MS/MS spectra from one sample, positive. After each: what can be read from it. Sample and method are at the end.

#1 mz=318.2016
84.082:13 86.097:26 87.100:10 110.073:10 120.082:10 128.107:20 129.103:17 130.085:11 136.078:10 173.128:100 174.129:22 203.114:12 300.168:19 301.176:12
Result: Best formula C14H27N3O5 as [M+H]+; not identified further. It comes off at 123 s.
Fragment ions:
301.176 C14H25N2O5+ (NH3 lost)
173.128 C8H17N2O2+
130.085 C6H12NO2+
129.103 C6H13N2O+
128.107 C7H14NO+
120.082 C8H10N+
86.097 C5H12N+
84.082 C5H10N+

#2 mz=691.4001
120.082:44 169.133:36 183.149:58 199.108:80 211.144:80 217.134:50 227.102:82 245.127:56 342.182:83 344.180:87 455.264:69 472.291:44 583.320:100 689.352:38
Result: Not annotated. It comes off at 278 s.

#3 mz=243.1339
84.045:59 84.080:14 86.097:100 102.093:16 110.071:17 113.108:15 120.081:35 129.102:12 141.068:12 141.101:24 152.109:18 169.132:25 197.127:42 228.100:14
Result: Ion formula C11H19N2O4+; adduct and structure open. Confidence 0.99. It comes off at 138 s.
Fragment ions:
197.127 C10H17N2O2+ (CH2O2 lost)
169.132 C9H17N2O+ (C2H2O3 lost)
152.109 C9H14NO+ (C2H5NO3 lost)
141.101 C7H13N2O+
129.102 C6H13N2O+
120.081 C8H10N+
113.108 C6H13N2+
102.093 C5H12NO+
86.097 C5H12N+
84.080 C5H10N+
84.045 C4H6NO+

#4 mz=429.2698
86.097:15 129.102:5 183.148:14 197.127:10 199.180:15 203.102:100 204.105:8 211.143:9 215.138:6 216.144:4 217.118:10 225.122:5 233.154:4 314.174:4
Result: Likely formula C20H36N4O6 ([M+H]+, ion C20H37N4O6+). Confidence 0.96. It comes off at 134 s.
Fragment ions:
217.118 C9H17N2O4+
215.138 C10H19N2O3+
211.143 C11H19N2O2+
203.102 C8H15N2O4+
199.180 C11H23N2O+
197.127 C10H17N2O2+
183.148 C10H19N2O+
129.102 C6H13N2O+
86.097 C5H12N+

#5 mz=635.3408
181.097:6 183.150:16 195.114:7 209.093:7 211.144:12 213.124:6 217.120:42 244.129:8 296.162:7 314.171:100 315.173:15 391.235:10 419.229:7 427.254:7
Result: Likely formula C30H46N6O9 ([M+H]+, ion C30H47N6O9+). Confidence 0.90. It comes off at 206 s.
Fragment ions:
314.171 C14H24N3O5+
244.129 C10H18N3O4+
213.124 C10H17N2O3+
211.144 C11H19N2O2+
209.093 C10H13N2O3+
195.114 C10H15N2O2+
183.150 C10H19N2O+
181.097 C9H13N2O2+
Candidates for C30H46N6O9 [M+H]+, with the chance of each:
CC(C)CC(NC(=O)C1CCCN1C(=O)C1CCC(=O)N1)C(=O)N1CCCC1C(=O)N1CCCC1C(=O)NC(C(=O)O)C(C)O (in silico), p=0.13
CCC(C)C(NC(=O)C1CCCN1C(=O)C1CCC(=O)N1)C(=O)N1CCCC1C(=O)N1CCCC1C(=O)NC(C(=O)O)C(C)O (in silico), p=0.03
other, p=0.84

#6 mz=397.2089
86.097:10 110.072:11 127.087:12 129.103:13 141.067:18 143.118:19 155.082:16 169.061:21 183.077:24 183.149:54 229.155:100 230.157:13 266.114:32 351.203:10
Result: Likely formula C18H28N4O6 ([M+H]+, ion C18H29N4O6+). Confidence 0.95. It comes off at 175 s.
Fragment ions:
351.203 C17H27N4O4+ (CH2O2 lost)
266.114 C12H16N3O4+
229.155 C11H21N2O3+
183.149 C10H19N2O+
183.077 C8H11N2O3+
169.061 C7H9N2O3+
155.082 C7H11N2O2+
143.118 C7H15N2O+
141.067 C6H9N2O2+
129.103 C6H13N2O+
127.087 C6H11N2O+
110.072 C5H8N3+
86.097 C5H12N+
Candidates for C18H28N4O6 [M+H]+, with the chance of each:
CCC(C)C(NC(=O)C1CCCN1C(=O)CNC(=O)C1CCC(=O)N1)C(=O)O (in silico), p=0.12
CC(C)CC(NC(=O)C1CCCN1C(=O)CNC(=O)C1CCC(=O)N1)C(=O)O (in silico), p=0.06
other, p=0.82

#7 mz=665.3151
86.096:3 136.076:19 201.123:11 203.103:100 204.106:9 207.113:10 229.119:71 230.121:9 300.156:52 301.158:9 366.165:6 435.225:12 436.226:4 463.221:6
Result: Likely formula C30H44N6O11 ([M+H]+, ion C30H45N6O11+). Confidence 0.98. It comes off at 163 s.
Fragment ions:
207.113 C11H15N2O2+
201.123 C9H17N2O3+
136.076 C8H10NO+
Candidates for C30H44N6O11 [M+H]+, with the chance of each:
CC(C)CC(N)C(=O)NC(CC(=O)O)C(=O)NC(C)C(=O)NC(Cc1ccc(O)cc1)C(=O)N1CCCC1C(=O)NC(CO)C(=O)O (in silico), p=0.17
other, p=0.83

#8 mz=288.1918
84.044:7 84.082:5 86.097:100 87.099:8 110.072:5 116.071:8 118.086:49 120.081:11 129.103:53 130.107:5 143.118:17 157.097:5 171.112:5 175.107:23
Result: Likely formula C13H25N3O4 ([M+H]+, ion C13H26N3O4+). Confidence 0.92. It comes off at 139 s.
Fragment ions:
175.107 C7H15N2O3+
171.112 C8H15N2O2+
157.097 C7H13N2O2+
143.118 C7H15N2O+
129.103 C6H13N2O+
120.081 C8H10N+
118.086 C5H12NO2+
116.071 C5H10NO2+
110.072 C5H8N3+
86.097 C5H12N+
84.082 C5H10N+
84.044 C4H6NO+
Candidates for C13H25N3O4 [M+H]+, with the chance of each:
Ile-Gly-Val, CCC(C)C(N)C(=O)NCC(=O)NC(C(=O)O)C(C)C, p=0.13
Leu-Gly-Val, CC(C)CC(N)C(=O)NCC(=O)NC(C(=O)O)C(C)C, p=0.11
other, p=0.76

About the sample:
Source given for the study: environmental samples
Mass spectrometer: maXis
Preparation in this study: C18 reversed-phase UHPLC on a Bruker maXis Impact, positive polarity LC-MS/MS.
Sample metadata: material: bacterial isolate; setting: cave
Data set: Cave Bacteria Metabolic Profiling
